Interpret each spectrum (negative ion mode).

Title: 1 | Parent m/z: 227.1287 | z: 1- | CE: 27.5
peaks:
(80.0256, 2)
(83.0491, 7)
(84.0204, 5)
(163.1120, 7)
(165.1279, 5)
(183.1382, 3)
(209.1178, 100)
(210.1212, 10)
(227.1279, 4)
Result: Ion formula C12H19O4-; adduct and structure open. (p = 1.00).
Assigned peaks: 227.1279 precursor; 209.1178 C12H17O3- loss of H2O; 165.1279 C11H17O- loss of CH2O3; 163.1120 C11H15O- loss of CH2O2 + H2O

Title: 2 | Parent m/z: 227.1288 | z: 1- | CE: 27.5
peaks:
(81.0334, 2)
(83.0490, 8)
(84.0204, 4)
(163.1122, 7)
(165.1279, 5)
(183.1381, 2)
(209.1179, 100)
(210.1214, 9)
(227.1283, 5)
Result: Ion formula C12H19O4-; adduct and structure open. (p = 1.00).
Assigned peaks: 227.1283 precursor; 209.1179 C12H17O3- loss of H2O; 165.1279 C11H17O- loss of CH2O3; 163.1122 C11H15O- loss of CH2O2 + H2O

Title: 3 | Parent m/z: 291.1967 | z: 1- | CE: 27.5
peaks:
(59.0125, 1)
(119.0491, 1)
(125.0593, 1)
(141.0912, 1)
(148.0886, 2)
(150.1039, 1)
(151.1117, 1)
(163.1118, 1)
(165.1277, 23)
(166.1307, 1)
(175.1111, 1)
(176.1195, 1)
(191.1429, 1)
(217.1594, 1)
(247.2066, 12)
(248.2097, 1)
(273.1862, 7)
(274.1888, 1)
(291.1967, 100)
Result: Likely formula C18H28O3 ([M-H]-, ion C18H27O3-). Class: Fatty Acyls. (p = 0.99).
Assigned peaks: 291.1967 precursor; 273.1862 C18H25O2- loss of H2O; 247.2066 C17H27O- loss of CO2; 165.1277 C11H17O-
Ranked candidates for C18H28O3 [M-H]-: 8-[3-oxo-2-[(E)-pent-2-enyl]cyclopenten-1-yl]octanoic acid, CCC=CCC1=C(CCCCCCCC(=O)O)CCC1=O 28%; 10-OPDA, CCC=CCC1C=CC(=O)C1CCCCCCCC(=O)O 12%; CCCCC=CC1CCC(=O)C1CC=CCCCC(=O)O 4%; not listed 56%

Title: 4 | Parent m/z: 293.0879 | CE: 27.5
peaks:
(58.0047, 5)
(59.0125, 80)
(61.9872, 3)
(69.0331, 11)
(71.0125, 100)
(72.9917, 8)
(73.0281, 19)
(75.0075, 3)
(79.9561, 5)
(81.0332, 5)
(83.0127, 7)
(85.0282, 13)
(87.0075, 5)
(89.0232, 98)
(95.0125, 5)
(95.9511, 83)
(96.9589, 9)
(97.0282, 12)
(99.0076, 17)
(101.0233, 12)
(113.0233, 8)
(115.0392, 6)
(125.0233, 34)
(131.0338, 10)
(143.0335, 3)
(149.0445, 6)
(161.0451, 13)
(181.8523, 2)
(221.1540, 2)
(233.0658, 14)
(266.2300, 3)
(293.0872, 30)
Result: No annotation.

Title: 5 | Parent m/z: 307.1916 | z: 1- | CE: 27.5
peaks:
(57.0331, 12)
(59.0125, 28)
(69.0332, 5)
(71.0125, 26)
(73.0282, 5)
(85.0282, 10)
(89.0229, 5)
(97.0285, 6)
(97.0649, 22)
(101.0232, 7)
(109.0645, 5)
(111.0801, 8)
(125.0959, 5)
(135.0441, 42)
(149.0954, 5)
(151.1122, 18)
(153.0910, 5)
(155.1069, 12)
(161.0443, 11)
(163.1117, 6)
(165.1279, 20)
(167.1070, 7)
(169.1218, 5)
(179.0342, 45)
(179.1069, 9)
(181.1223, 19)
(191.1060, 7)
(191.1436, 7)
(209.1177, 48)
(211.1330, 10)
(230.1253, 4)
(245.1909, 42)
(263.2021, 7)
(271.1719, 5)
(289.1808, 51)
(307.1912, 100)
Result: Ion formula C18H27O4-; adduct and structure open. (p = 1.00).
Assigned peaks: 307.1912 precursor; 289.1808 C18H25O3- loss of H2O; 263.2021 C17H27O2- loss of CO2; 245.1909 C17H25O- loss of CH2O3; 211.1330 C12H19O3- loss of C6H8O; 209.1177 C12H17O3- loss of C6H10O; 191.1436 C13H19O-; 179.1069 C11H15O2-; 179.0342 C9H7O4-; 167.1070 C10H15O2-; 165.1279 C11H17O-; 155.1069 C9H15O2-; 151.1122 C10H15O-

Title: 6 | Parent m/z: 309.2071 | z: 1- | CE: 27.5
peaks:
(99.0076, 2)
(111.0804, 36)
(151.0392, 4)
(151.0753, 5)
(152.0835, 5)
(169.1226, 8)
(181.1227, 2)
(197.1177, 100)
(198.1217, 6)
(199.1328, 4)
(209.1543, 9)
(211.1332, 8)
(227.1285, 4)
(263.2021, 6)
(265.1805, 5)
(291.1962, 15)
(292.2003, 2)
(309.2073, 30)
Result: Ion formula C18H29O4-; adduct and structure open. (p = 1.00).
Assigned peaks: 309.2073 precursor; 291.1962 C18H27O3- loss of H2O; 265.1805 C16H25O3- loss of C2H4O; 263.2021 C17H27O2- loss of CH2O2; 227.1285 C12H19O4- loss of C6H10; 211.1332 C12H19O3- loss of C6H10O; 209.1543 C13H21O2-; 197.1177 C11H17O3-; 169.1226 C10H17O2-; 151.0392 C8H7O3-

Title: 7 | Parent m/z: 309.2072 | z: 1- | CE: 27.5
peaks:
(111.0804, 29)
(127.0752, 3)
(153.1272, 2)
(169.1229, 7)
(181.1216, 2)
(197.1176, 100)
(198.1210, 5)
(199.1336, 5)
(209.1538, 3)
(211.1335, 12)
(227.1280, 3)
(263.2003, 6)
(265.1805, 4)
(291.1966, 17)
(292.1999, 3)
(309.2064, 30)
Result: Ion formula C18H29O4-; adduct and structure open. (p = 1.00).
Assigned peaks: 309.2064 precursor; 291.1966 C18H27O3- loss of H2O; 211.1335 C12H19O3- loss of C6H10O; 199.1336 C11H19O3-; 197.1176 C11H17O3-; 169.1229 C10H17O2-

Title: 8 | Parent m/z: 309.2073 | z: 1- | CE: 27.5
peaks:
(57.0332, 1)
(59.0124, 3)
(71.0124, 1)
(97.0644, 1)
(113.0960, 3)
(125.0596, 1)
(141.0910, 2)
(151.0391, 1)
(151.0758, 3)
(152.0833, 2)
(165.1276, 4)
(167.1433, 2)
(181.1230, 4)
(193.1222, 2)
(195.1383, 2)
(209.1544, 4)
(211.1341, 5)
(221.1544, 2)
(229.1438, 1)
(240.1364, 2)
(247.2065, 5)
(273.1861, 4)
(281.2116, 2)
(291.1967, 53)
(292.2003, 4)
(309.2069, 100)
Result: Ion formula C18H29O4-; adduct and structure open. (p = 1.00).
Assigned peaks: 309.2069 precursor; 291.1967 C18H27O3- loss of H2O; 273.1861 C18H25O2- loss of 2 H2O; 247.2065 C17H27O- loss of CH2O3; 211.1341 C12H19O3- loss of C6H10O; 209.1544 C13H21O2-; 195.1383 C12H19O2-; 181.1230 C11H17O2-; 165.1276 C11H17O-; 151.0758 C9H11O2-

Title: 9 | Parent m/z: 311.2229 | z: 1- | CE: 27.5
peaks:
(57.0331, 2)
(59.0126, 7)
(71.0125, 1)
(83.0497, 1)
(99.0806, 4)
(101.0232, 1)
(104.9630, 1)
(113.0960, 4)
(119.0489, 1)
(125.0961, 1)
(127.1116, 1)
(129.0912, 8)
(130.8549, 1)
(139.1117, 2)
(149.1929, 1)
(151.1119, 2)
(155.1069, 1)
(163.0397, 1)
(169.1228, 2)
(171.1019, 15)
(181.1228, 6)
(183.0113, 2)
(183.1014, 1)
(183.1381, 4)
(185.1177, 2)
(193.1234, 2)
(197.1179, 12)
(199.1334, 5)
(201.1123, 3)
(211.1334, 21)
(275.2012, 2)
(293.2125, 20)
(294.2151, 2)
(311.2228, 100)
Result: Ion formula C18H31O4-; adduct and structure open. (p = 1.00).
Assigned peaks: 311.2228 precursor; 293.2125 C18H29O3- loss of H2O; 275.2012 C18H27O2- loss of 2 H2O; 211.1334 C12H19O3-; 201.1123 C10H17O4-; 199.1334 C11H19O3-; 197.1179 C11H17O3-; 193.1234 C12H17O2-; 185.1177 C10H17O3-; 183.1381 C11H19O2-; 181.1228 C11H17O2-; 171.1019 C9H15O3-; 169.1228 C10H17O2-; 155.1069 C9H15O2-; 151.1119 C10H15O-; 129.0912 C7H13O2-; 99.0806 C6H11O-; 83.0497 C5H7O-

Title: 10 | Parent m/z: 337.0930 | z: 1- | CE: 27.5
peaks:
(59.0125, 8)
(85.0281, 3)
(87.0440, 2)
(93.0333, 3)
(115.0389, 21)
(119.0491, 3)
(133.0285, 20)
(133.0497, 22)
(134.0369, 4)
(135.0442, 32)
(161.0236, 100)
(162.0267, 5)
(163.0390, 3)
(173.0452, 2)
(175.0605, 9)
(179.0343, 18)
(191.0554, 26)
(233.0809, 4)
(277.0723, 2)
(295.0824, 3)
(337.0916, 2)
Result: Ion formula C16H17O8-; adduct and structure open. Class: Cinnamic acids and derivatives. (p = 0.97).
Assigned peaks: 337.0916 precursor; 191.0554 C7H11O6-; 179.0343 C9H7O4-; 175.0605 C7H11O5-; 161.0236 C9H5O3-; 135.0442 C8H7O2-; 133.0497 C5H9O4-; 133.0285 C8H5O2-

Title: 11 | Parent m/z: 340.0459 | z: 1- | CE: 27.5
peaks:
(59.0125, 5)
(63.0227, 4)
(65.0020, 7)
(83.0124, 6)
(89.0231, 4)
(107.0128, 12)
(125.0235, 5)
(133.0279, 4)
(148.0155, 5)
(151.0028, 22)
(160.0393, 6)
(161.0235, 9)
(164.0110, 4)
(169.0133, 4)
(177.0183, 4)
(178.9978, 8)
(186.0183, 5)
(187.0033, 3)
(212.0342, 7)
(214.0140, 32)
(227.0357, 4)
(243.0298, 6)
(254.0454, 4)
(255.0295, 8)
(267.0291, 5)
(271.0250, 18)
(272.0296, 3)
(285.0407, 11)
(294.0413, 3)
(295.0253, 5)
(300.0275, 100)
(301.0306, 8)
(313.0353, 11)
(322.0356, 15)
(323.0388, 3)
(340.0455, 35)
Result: Likely formula C17H11NO7 ([M-H]-, ion C17H10NO7-). (p = 0.99).
Assigned peaks: 340.0455 precursor; 313.0353 C16H9O7- loss of HCN; 300.0275 C15H8O7-•; 285.0407 C15H9O6- loss of C2HNO; 243.0298 C13H7O5- loss of C4H3NO2; 161.0235 C9H5O3-

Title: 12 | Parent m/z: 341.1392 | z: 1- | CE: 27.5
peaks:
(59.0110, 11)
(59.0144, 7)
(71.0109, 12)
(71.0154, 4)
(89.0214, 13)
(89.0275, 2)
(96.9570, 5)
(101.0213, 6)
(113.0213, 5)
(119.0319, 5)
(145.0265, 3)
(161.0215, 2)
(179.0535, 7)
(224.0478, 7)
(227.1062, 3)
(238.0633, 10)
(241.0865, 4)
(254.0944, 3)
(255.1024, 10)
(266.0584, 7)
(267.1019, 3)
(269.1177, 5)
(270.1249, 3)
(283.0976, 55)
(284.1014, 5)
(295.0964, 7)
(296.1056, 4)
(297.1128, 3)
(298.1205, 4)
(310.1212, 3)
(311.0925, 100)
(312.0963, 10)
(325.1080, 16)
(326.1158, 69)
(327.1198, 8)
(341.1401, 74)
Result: Likely formula C20H22O5 ([M-H]-, ion C20H21O5-). (p = 0.99).
Assigned peaks: 341.1401 precursor; 326.1158 C19H18O5-•; 325.1080 C19H17O5- loss of CH4; 311.0925 C18H15O5- loss of C2H6; 283.0976 C17H15O4- loss of C3H6O; 269.1177 C17H17O3- loss of C3H4O2; 255.1024 C16H15O3- loss of C4H6O2; 238.0633 C15H10O3-•; 59.0144 C2H3O2-

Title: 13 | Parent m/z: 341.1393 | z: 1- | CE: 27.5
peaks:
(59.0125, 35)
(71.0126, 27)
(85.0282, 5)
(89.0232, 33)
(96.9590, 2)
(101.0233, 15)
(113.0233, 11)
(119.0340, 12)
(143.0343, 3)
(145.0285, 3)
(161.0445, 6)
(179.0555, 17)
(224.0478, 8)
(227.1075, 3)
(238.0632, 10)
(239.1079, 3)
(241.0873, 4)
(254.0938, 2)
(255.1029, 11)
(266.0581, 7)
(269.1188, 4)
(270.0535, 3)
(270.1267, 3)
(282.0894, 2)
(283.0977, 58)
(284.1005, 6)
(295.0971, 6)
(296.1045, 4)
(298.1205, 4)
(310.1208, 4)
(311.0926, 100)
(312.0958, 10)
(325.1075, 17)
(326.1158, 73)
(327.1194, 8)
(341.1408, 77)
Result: Likely formula C20H22O5 ([M-H]-, ion C20H21O5-). (p = 0.97).
Assigned peaks: 341.1408 precursor; 326.1158 C19H18O5-•; 325.1075 C19H17O5- loss of CH4; 311.0926 C18H15O5- loss of C2H6; 295.0971 C18H15O4- loss of C2H6O; 283.0977 C17H15O4- loss of C3H6O; 269.1188 C17H17O3- loss of C3H4O2; 255.1029 C16H15O3- loss of C4H6O2; 238.0632 C15H10O3-•

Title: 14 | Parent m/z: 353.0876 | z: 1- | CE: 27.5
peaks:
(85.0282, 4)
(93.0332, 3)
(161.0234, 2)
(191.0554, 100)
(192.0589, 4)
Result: C16H18O9, seen as [M-H]-; assigned to Chlorogenic Acid, O=C(C=Cc1ccc(O)c(O)c1)OC1CC(O)(C(=O)O)CC(O)C1O. Class: Organooxygen compounds. (p = 0.90).
Assigned peaks: 191.0554 C7H11O6- quinate
Ranked candidates for C16H18O9 [M-H]-: Chlorogenic Acid, O=C(C=Cc1ccc(O)c(O)c1)OC1CC(O)(C(=O)O)CC(O)C1O 90%; not listed 10%

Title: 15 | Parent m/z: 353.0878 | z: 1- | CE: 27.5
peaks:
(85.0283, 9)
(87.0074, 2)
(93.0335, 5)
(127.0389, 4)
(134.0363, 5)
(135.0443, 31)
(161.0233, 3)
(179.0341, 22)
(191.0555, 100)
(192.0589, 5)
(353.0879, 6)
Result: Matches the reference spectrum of Chlorogenic Acid. Formula C16H18O9, ion [M-H]-, structure C(=Cc1ccc(O)c(O)c1)C(=O)OC1CC(O)(C(=O)O)CC(O)C1O. Belongs to Organooxygen compounds.
Assigned peaks: 353.0879 precursor; 191.0555 C7H11O6- quinate; 179.0341 C9H7O4- caffeate; 135.0443 C8H7O2- from *C=Cc1ccc(O)c(O)c1

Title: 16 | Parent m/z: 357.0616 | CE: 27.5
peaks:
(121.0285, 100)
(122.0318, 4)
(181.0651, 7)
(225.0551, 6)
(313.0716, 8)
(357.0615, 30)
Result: Unassigned.

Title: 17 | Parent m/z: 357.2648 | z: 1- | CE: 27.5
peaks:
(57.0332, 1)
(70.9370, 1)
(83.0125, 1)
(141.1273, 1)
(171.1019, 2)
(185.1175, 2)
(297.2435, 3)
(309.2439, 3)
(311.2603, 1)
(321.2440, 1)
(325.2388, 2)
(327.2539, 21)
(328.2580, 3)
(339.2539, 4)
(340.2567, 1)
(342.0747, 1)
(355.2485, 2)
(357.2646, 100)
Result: Ion formula C20H37O5-; adduct and structure open. Class: Fatty Acyls. (p = 1.00).
Assigned peaks: 357.2646 precursor; 339.2539 C20H35O4- loss of H2O; 327.2539 C19H35O4- loss of CH2O; 325.2388 C19H33O4- loss of CH4O; 321.2440 C20H33O3- loss of 2 H2O; 309.2439 C19H33O3- loss of CH4O2; 297.2435 C18H33O3- loss of C2H4O2; 185.1175 C10H17O3-; 171.1019 C9H15O3-

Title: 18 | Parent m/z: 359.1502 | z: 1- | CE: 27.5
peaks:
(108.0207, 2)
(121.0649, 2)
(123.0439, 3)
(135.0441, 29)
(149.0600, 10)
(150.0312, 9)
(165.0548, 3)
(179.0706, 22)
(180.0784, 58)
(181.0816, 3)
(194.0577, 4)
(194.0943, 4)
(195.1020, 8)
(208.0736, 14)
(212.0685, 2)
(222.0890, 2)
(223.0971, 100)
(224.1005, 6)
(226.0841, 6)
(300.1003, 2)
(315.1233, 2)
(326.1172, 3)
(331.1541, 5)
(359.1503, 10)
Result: Ion formula C20H23O6-; adduct and structure open. (p = 1.00).
Assigned peaks: 359.1503 precursor; 331.1541 C19H23O5- loss of CO; 223.0971 C12H15O4-; 208.0736 C11H12O4-•; 195.1020 C11H15O3-; 180.0784 C10H12O3-•; 179.0706 C10H11O3-; 149.0600 C9H9O2-

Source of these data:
Organism listed for the study: Kadsura longipedunculata
Mass spectrometer: Q Exactive
Data set: Reference metabolome of Kadsura longipedunculata, several tissues, redundant spectra removed
